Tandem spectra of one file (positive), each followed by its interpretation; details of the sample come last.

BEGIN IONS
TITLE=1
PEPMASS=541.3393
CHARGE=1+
84.0810 4 C5H10N+
86.0965 1
98.0965 4 C6H12N+
100.0758 2
107.0491 1
110.0716 1
112.1122 19 C7H14N+
113.0711 1
116.0707 1
129.1388 15 C7H17N2+
151.0755 5 C9H11O2+
155.1182 4 C8H15N2O+
163.0752 2
191.0704 56 C11H11O3+
206.1175 4 C12H16NO2+
220.1335 1
229.2033 1
247.1447 4 C14H19N2O2+
248.1284 13 C14H18NO3+
263.1761 1
277.1910 3 C16H25N2O2+
303.1702 3 C17H23N2O3+
319.2020 5 C18H27N2O3+
348.2287 1
351.2768 1
360.2294 3 C20H30N3O3+ loss of C10H15NO2
362.2441 6 C20H32N3O3+ loss of C10H13NO2
375.2769 1
377.2554 10 C20H33N4O3+ loss of C10H12O2
393.2860 3 C21H37N4O3+ loss of C9H8O2
467.2574 1
524.3131 3 C30H42N3O5+ loss of NH3
541.3389 100 C30H45N4O5+ (precursor)
END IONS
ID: C30H45N4O5+; most likely C30H44N4O5 as [M+H]+. No structure assigned. Retention time: 126 s.

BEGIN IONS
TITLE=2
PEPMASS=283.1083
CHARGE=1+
82.0653 4 C5H8N+
84.0810 4
96.0445 8 C5H6NO+ loss of C11H9NO2
118.0652 6 C8H8N+ loss of C8H7NO3
130.0863 1
144.0809 10 C10H10N+ loss of C6H5NO3
146.0602 59 C9H8NO+ loss of C7H7NO2
170.0603 3
188.0708 100 C11H10NO2+ loss of C5H5NO
219.1858 2
237.1962 3
283.1115 13
END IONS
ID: The ion is C16H15N2O3+. Retention time: 130 s.
Ranked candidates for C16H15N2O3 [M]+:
- O=C(O)C(Cc1c[nH]c2ccccc12)[n+]1cccc(O)c1 (in silico) (0.23)
- something else (0.77)

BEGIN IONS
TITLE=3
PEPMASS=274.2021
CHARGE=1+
84.0811 2 C5H10N+ loss of C9H18O4
86.0605 2 C4H8NO+ loss of C10H20O3
86.0966 1 C5H12N+ loss of C9H16O4
94.0654 1
98.0600 1 C5H8NO+ loss of C9H20O3
100.0757 2 C5H10NO+ loss of C9H18O3
158.0845 2
170.0672 1
181.1387 1
193.0855 1
196.1700 3 C12H22NO+ loss of C2H6O3
220.1700 6 C14H22NO+ loss of 3 H2O
238.1804 18 C14H24NO2+ loss of 2 H2O
239.0894 1
256.1909 28 C14H26NO3+ loss of H2O
274.2018 100 C14H28NO4+ (precursor)
END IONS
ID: C14H28NO4+; most likely C14H27NO4 as [M+H]+. No structure assigned. Retention time: 122 s.

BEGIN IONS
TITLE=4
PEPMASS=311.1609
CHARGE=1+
84.0811 17 C5H10N+
85.0651 1 C5H9O+
86.0966 3 C5H12N+
96.0444 2 C5H6NO+
112.0395 1 C5H6NO2+ loss of C10H17NO3
114.0666 1
116.0706 2 C5H10NO2+ loss of C10H13NO3
125.0469 1
125.9290 1
126.0551 1 C6H8NO2+ loss of C9H15NO3
126.0915 4 C7H12NO+ loss of C8H11NO4
128.1064 1 C7H14NO+ loss of C8H9NO4
130.0865 9 C6H12NO2+ loss of C9H11NO3
140.0708 13 C7H10NO2+ loss of C8H13NO3
152.0705 1 C8H10NO2+ loss of C7H13NO3
154.0865 2 C8H12NO2+ loss of C7H11NO3
172.0967 1 C8H14NO3+ loss of C7H9NO2
180.0286 1 C8H6NO4+ loss of C7H17NO
192.1026 1 C11H14NO2+ loss of C4H9NO3
222.1137 1 C12H16NO3+ loss of C3H7NO2
223.1454 1
224.1283 2 C12H18NO3+ loss of C3H5NO2
265.1563 1
267.1715 2 C14H23N2O3+ loss of CO2
269.1504 4 C13H21N2O4+ loss of C2H2O
293.1492 2 C15H21N2O4+ loss of H2O
311.1607 100 C15H23N2O5+ (precursor)
END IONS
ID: C15H23N2O5+; most likely C15H22N2O5 as [M+H]+. No structure assigned. Retention time: 121 s.
Ranked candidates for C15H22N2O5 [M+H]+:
- COc1cn(CCCCC(NC(C)=O)C(=O)O)c(C)cc1=O (in silico) (0.07)
- CCc1c(O)c(=O)ccn1CCCCC(NC(C)=O)C(=O)O (in silico) (0.03)
- something else (0.90)

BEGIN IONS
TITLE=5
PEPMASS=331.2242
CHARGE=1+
84.0442 5 C4H6NO+
84.0810 78 C5H10N+
86.0966 12 C5H12N+
116.0708 17 C5H10NO2+
117.0745 5
120.0804 5 C8H10N+
123.0442 13 C7H7O2+
124.0754 4 C7H10NO+
129.1025 5 C6H13N2O+
130.0864 80 C6H12NO2+
163.0456 39
184.0430 10
186.0770 4 C8H12NO4+ loss of C8H19NO
188.0696 5
196.1439 6
197.1277 5
268.1907 27 C15H26NO3+ loss of CH5NO2
295.0993 9
313.2115 6 C16H29N2O4+ loss of H2O
314.1339 8
331.2222 100 C16H31N2O5+ (precursor)
END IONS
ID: C16H31N2O5+; most likely C16H30N2O5 as [M+H]+. No structure assigned. Retention time: 123 s.
Ranked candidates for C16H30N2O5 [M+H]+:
- NCCCCC(NC(=O)CCCCCCCCC(=O)O)C(=O)O (in silico) (0.09)
- NC(CCCCNC(=O)CCCCCCCCC(=O)O)C(=O)O (in silico) (0.06)
- something else (0.85)

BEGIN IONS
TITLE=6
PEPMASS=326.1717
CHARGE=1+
84.0810 5 C5H10N+
86.0602 5 C4H8NO+
96.0445 4
97.0474 3
110.0713 5 C5H8N3+
114.0552 24 C5H8NO2+
116.0707 8 C5H10NO2+
137.0598 3
138.0916 36 C8H12NO+ loss of C7H12N2O4
156.0773 3
166.0862 10 C9H12NO2+ loss of C6H12N2O3
183.1131 28 C9H15N2O2+ loss of C6H9NO3
184.0972 10 C9H14NO3+ loss of C6H10N2O2
194.0815 12 C10H12NO3+ loss of C5H12N2O2
211.1080 62 C10H15N2O3+ loss of C5H9NO2
212.0919 22 C10H14NO4+ loss of C5H10N2O
213.1237 33 C10H17N2O3+ loss of C5H7NO2
232.0287 10
233.0368 29
234.0449 5
244.1339 10
246.0443 12
260.0241 15
261.0320 25
265.0094 4
272.1277 8
279.0237 6
279.9958 6
280.0323 4
281.1493 3
290.1386 20
295.0206 6
308.0276 45
308.1544 3
309.1449 100 C15H21N2O5+ loss of NH3
326.1689 28 C15H24N3O5+ (precursor)
END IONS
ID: C15H24N3O5+; most likely C15H23N3O5 as [M+H]+. No structure assigned. Retention time: 123 s.

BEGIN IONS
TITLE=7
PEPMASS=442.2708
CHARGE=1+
84.0810 1
100.0758 2
107.0493 13 C7H7O+
112.1121 2
149.0599 6 C9H9O2+
205.1338 18 C12H17N2O+
206.1178 100 C12H16NO2+
220.1337 9 C13H18NO2+
223.1449 3
276.2072 7 C16H26N3O+ loss of C9H10O3
277.1916 8 C16H25N2O2+ loss of C9H11NO2
294.2176 6 C16H28N3O2+ loss of C9H8O2
371.1960 2
424.2590 1
425.2441 10 C25H33N2O4+ loss of NH3
442.2706 97 C25H36N3O4+ (precursor)
END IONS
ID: C25H36N3O4+; most likely C25H35N3O4 as [M+H]+. No structure assigned. Retention time: 132 s.
Ranked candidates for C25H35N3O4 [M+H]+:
- NCCCCN(CCCNC(=O)CCc1ccc(O)cc1)C(=O)CCc1ccc(O)cc1 (in silico) (0.11)
- O=C(CCc1ccc(O)cc1)NCCCCNCCCNC(=O)CCc1ccc(O)cc1 (in silico) (0.05)
- something else (0.84)

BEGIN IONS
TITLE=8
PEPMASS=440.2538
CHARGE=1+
91.0542 3
98.0653 1
100.0752 2
107.0493 9
107.0556 2
112.1122 3
119.0491 5 C8H7O+
129.1030 1
147.0442 66 C9H7O2+
149.0598 4 C9H9O2+
176.1070 2
201.0533 3
202.0577 4
204.1027 3 C12H14NO2+
205.1336 6 C12H17N2O+
206.1178 100 C12H16NO2+
218.1177 7
223.1445 11 C12H19N2O2+
256.0613 2
261.1232 3
276.2073 6 C16H26N3O+ loss of C9H8O3
277.1912 27 C16H25N2O2+ loss of C9H9NO2
294.2179 56 C16H28N3O2+ loss of C9H6O2
298.1133 2
312.1533 1
323.0928 2
324.0951 5
352.1544 3
422.2433 2 C25H32N3O3+ loss of H2O
423.1657 4
423.2284 6 C25H31N2O4+ loss of NH3
440.2547 93 C25H34N3O4+ (precursor)
END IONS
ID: Level 3: related to the [M+H]+ ion of Dicoumaroyl Spermidine, O=C(C=Cc1ccc(O)cc1)NCCCCNCCCNC(=O)C=Cc1ccc(O)cc1, with +H2 (+2.0157 Da). Likely C25H33N3O4, observed as [M+H]+. The formula is firmer than the structure. Retention time: 133 s.

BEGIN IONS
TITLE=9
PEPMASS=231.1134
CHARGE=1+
81.0700 2
86.0966 4
91.0543 1
97.0652 1
102.0549 3 C4H8NO2+ loss of C9H7N
107.0858 1
118.0649 2 C8H8N+ loss of C5H7NO2
130.0653 15 C9H8N+ indolylmethyl (quinolinium)
132.0808 1 C9H10N+ loss of C4H5NO2
143.0728 3
144.0807 6 C10H10N+ loss of C3H5NO2
146.0601 11 C9H8NO+ loss of C4H7NO
154.0653 5 C11H8N+ loss of C2H7NO2
157.0887 3
158.0967 100 C11H12N+ loss of C2H3NO2
168.0807 18 C12H10N+ loss of CH5NO2
170.0966 1 C12H12N+ loss of CH3NO2
172.0755 1 C11H10NO+ loss of C2H5NO
185.1080 9 C12H13N2+ loss of CH2O2
187.1238 1 C12H15N2+ loss of CO2
188.0708 30 C11H10NO2+ loss of C2H5N
196.0763 1 C13H10NO+ loss of H2O + NH3
198.9521 1
213.1127 2
214.0866 33 C13H12NO2+ loss of NH3
231.1130 47 C13H15N2O2+ (precursor)
END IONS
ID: Level 2: Tetrahydroharman-3-carboxylic acid | C13H14N2O2 | [M+H]+ | c1cccc2[nH]c3c(c12)CC(C(=O)O)NC3C. Retention time: 130 s.

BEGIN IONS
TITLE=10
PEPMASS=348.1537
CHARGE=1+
83.0092 1
84.0810 4 C5H10N+
86.0965 2
100.0753 1
116.0702 1
120.0807 1
121.0655 1
136.0621 4
154.0477 12 C5H9NNaO3+ loss of C10H14N2O2
171.1493 1
217.0943 1
233.0905 3
234.0741 1
235.1073 2
251.1005 68 C10H16N2NaO4+ loss of C5H7NO
280.2814 1
302.1516 1
303.1708 2
320.1573 2
331.1293 2
348.1535 100 C15H23N3NaO5+ (precursor)
END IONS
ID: C15H23N3NaO5+; most likely C15H23N3O5 as [M+Na]+. No structure assigned. Retention time: 123 s.
Ranked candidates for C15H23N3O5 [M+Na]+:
- O=C(O)C1CCCN1C(=O)C1CCCN1C(=O)C1CC(O)CN1 (0.20)
- CC(=O)NC(C)C(=O)N1CCCC1C(=O)N1CCCC1C(=O)O (in silico) (0.09)
- something else (0.71)

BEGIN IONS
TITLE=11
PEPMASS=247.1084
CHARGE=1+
81.0703 2
85.0287 2
86.0321 1
86.0967 3
91.0543 2
99.0813 1
102.0552 7 C4H8NO2+ loss of C9H7NO
107.0492 1
120.0812 4
124.0874 4
129.0697 5 C10H9+ loss of C3H6N2O3
130.0652 7 C9H8N+ loss of C4H7NO3
132.0810 5 C9H10N+ loss of C4H5NO3
132.1022 1
133.1014 2
144.0809 16 C10H10N+ loss of C3H5NO3
146.0602 6 C9H8NO+ loss of C4H7NO2
156.0810 100 C11H10N+ loss of C2H5NO3
158.0977 2
160.0757 5 C10H10NO+ loss of C3H5NO2
168.0806 5 C12H10N+ loss of CH5NO3
170.0600 14 C11H8NO+ loss of C2H7NO2
174.0915 23 C11H12NO+ loss of C2H3NO2
183.0925 3
184.0758 10 C12H10NO+ loss of CH5NO2
185.1085 1
188.0709 16 C11H10NO2+ loss of C2H5NO
193.1243 1
201.1026 6 C12H13N2O+ loss of CH2O2
202.0867 8 C12H12NO2+ loss of CH3NO
211.1523 3
212.0712 5 C13H10NO2+ loss of H2O + NH3
229.0972 19 C13H13N2O2+ loss of H2O
229.1632 5
230.0814 37 C13H12NO3+ loss of NH3
247.1083 27 C13H15N2O3+ (precursor)
END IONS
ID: C13H15N2O3+; most likely C13H14N2O3 as [M+H]+. No structure assigned. Retention time: 125 s.
Ranked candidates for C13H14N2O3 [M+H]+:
- O=C(O)C1Cc2c([nH]c3ccccc23)C(CO)N1 (0.43)
- 2-amino-5-(1H-indol-3-yl)-4-oxopentanoic acid, NC(CC(=O)Cc1c[nH]c2ccccc12)C(=O)O (0.04)
- something else (0.53)

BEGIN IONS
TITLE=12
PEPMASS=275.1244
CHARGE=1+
98.0602 2
101.0235 4
112.0758 100 C6H10NO+ loss of C5H9NO5
115.0866 5 C5H11N2O+ loss of C6H8O5
116.0707 1
129.1024 1
157.0974 2
159.0280 2
175.1079 7 C7H15N2O3+ loss of C4H4O3
197.0923 23 C9H13N2O3+ loss of C2H6O3
215.1031 8 C9H15N2O4+ loss of C2H4O2
229.1190 1
239.1031 1
257.1136 11 C11H17N2O5+ loss of H2O
275.1261 3 C11H19N2O6+ (precursor)
END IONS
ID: C11H19N2O6+; most likely C11H18N2O6 as [M+H]+. No structure assigned. Class: Carboxylic acids and derivatives. Retention time: 47 s.
Ranked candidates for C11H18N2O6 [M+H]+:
- CC(=O)NCCCC(NC(=O)CCC(=O)O)C(=O)O (in silico) (0.16)
- CC(=O)NC(CCCNC(=O)CCC(=O)O)C(=O)O (in silico) (0.05)
- something else (0.79)

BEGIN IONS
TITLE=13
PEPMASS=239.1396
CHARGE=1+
84.0810 3
102.0915 100 C5H12NO+ loss of C7H7NO2
150.0552 11 C8H8NO2+ loss of C4H11NO
176.0705 2
194.0821 5 C10H12NO3+ loss of C2H7N
239.1393 17 C12H19N2O3+ (precursor)
END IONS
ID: C12H19N2O3+; most likely C12H18N2O3 as [M+H]+. No structure assigned. Retention time: 56 s.
Ranked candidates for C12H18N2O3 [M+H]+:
- 1-(1,3-benzodioxol-5-ylamino)-3-(dimethylamino)propan-2-ol, CN(C)CC(O)CNc1ccc2c(c1)OCO2 (0.44)
- something else (0.56)

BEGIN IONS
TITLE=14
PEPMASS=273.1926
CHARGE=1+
81.0339 1
81.0701 2
82.0653 1
84.0809 1
86.0966 8 C5H12N+ loss of C7H13N3O3
93.0701 1
99.0803 1
100.0758 9 C5H10NO+ loss of C7H15N3O2
101.0597 2
107.0855 1
110.0713 2
112.0757 2
116.0707 1
118.0864 1
132.1022 3 C6H14NO2+ loss of C6H11N3O
139.1116 1
142.0979 5 C6H12N3O+ loss of C6H13NO2
160.1083 58 C6H14N3O2+ loss of C6H11NO
167.1548 4 C10H19N2+ loss of C2H6N2O3
168.1386 16 C10H18NO+ loss of C2H7N3O2
181.0977 1
184.1342 1
193.1223 2
210.1481 2
210.1622 2
211.1305 1
211.1469 1
213.1602 11 C11H21N2O2+ loss of CH4N2O
214.1440 51 C11H20NO3+ loss of CH5N3
219.1521 4
231.1720 1
232.0475 2
237.1631 3
255.1706 8
256.1661 5 C12H22N3O3+ loss of NH3
273.1927 100 C12H25N4O3+ (precursor)
END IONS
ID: C12H25N4O3+; most likely C12H24N4O3 as [M+H]+. No structure assigned. Retention time: 127 s.
Ranked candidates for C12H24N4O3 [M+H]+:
- CCC(C)C(NC(=O)CCCCNC(=N)N)C(=O)O (in silico) (0.18)
- CC(C)CC(NC(=O)CCCCNC(=N)N)C(=O)O (in silico) (0.04)
- something else (0.78)

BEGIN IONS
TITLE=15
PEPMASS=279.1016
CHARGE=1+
80.9481 1
84.0446 30 C4H6NO+ loss of C6H13NO4S
84.0807 2
87.0262 1 C4H7S+ loss of C6H12N2O5
102.0553 6 C4H8NO2+ (*CCC(N)C(=O)O)
104.0529 59 C4H10NS+ loss of C6H9NO5
122.0596 3 C7H8NO+ loss of C3H11NO4S
130.0499 14 C5H8NO3+ (*C(=O)CCC(N)C(=O)O)
133.0319 62 C5H9O2S+ (*C(CCSC)C(=O)O)
149.0238 5
150.0586 100 C5H12NO2S+ (*NC(CCSC)C(=O)O)
168.0652 8 C8H10NO3+ loss of C2H9NO2S
170.0637 2 C8H12NOS+ loss of C2H7NO4
175.9110 1
216.0692 10 C9H14NO3S+ loss of CH5NO2
228.1270 1
261.0898 2 C10H17N2O4S+ loss of H2O
262.0746 8 C10H16NO5S+ loss of NH3
279.0998 18 C10H19N2O5S+ (precursor)
END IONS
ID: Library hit: gamma-Glutamylmethionine; C10H18N2O5S; [M+H]+; CSCCC(NC(=O)CCC(N)C(=O)O)C(=O)O. Retention time: 50 s.

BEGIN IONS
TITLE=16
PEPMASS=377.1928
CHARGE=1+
81.0335 2
84.0448 4
84.0809 5 C5H10N+
86.0966 9 C5H12N+
96.0443 1
99.0442 12 C5H7O2+
114.0551 2
116.0709 3
117.0549 25 C5H9O3+
120.0813 2
130.0502 4 C5H8NO3+
130.0867 2
132.1022 4
136.0767 3
138.0916 2
154.0866 2
169.1339 3
174.1135 2
182.0823 2
188.0919 21 C8H14NO4+ loss of C8H15NO4
190.1080 5 C8H16NO4+ loss of C8H13NO4
200.0919 22 C9H14NO4+ loss of C7H15NO4
202.1075 14 C9H16NO4+ loss of C7H13NO4
215.1387 3
218.1028 100 C9H16NO5+ loss of C7H13NO3
228.0876 7 C10H14NO5+ loss of C6H15NO3
233.1499 10 C10H21N2O4+ loss of C6H8O4
245.1145 8 C10H17N2O5+ loss of C6H12O3
301.1186 2
313.1764 8 C15H25N2O5+ loss of CH2O2 + H2O
323.1994 2
331.1859 19 C15H27N2O6+ loss of CH2O2
331.2198 2
343.1314 2
359.1817 18 C16H27N2O7+ loss of H2O
377.1927 54 C16H29N2O8+ (precursor)
END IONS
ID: C16H29N2O8+; most likely C16H28N2O8 as [M+H]+. No structure assigned. Retention time: 126 s.

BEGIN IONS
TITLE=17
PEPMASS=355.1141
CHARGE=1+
81.0338 16 C5H5O+
84.0811 6 C5H10N+
86.0965 2
99.0442 10 C5H7O2+
100.0759 1
110.0714 4
111.0748 1
116.0711 2
117.0545 2
129.1026 1
130.0976 18
142.0979 1
150.0551 2
156.0773 2
165.8048 1
177.0656 2
180.1020 4
203.0453 2
205.0611 3
208.0968 9 C11H14NO3+ loss of C4H5NO5
221.0560 100 C10H9N2O4+ loss of C5H10O4
223.1277 1
259.1085 1
261.0890 1
296.1672 2
309.2007 5
319.0937 4 C15H15N2O6+ loss of 2 H2O
337.1034 52 C15H17N2O7+ loss of H2O
337.1359 2
355.1111 6 C15H19N2O8+ (precursor)
END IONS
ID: C15H19N2O8+; most likely C15H18N2O8 as [M+H]+. No structure assigned. Retention time: 122 s.

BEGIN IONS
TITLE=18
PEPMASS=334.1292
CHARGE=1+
84.0811 3
86.0966 4 C5H12N+
95.0496 1
97.0648 1
104.0530 2
116.0705 2
121.0655 1
123.0440 3
124.0758 3
127.0392 1
130.0861 1
134.0604 4
136.0758 3
150.0551 1
152.0708 17 C8H10NO2+ loss of C9H10O4
162.0552 3
164.0705 3
166.0861 2
172.1158 3
192.0662 5 C10H10NO3+ loss of C7H10O3
217.1372 6
231.1128 9
245.1301 2
256.1343 1
274.1444 2
275.1029 7
286.0824 1
288.1226 4 C16H18NO4+ loss of CH2O2
298.1084 10 C17H16NO4+ loss of 2 H2O
316.1186 100 C17H18NO5+ loss of H2O
316.1526 4
334.1292 65 C17H20NO6+ (precursor)
END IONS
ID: The ion is C17H20NO6+. Retention time: 123 s.

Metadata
Species: Mus musculus
Mass spectrometer: Q Exactive
Study design: Fecal metabolomics of mice lacking the bile acid regulators Fxr and Shp (double knockout) and wild type, of both sexes, to study sex differences in bile acid excretion and liver cancer risk. Two samples come from mice given a bile acid sequestrant (cholestyramine).
This injection: material: feces; extract: 50% methanol in water; method: LC-MS/MS positive mode, Q Exactive, C18
Project: Sex differences in HCC mouse fecal
Repository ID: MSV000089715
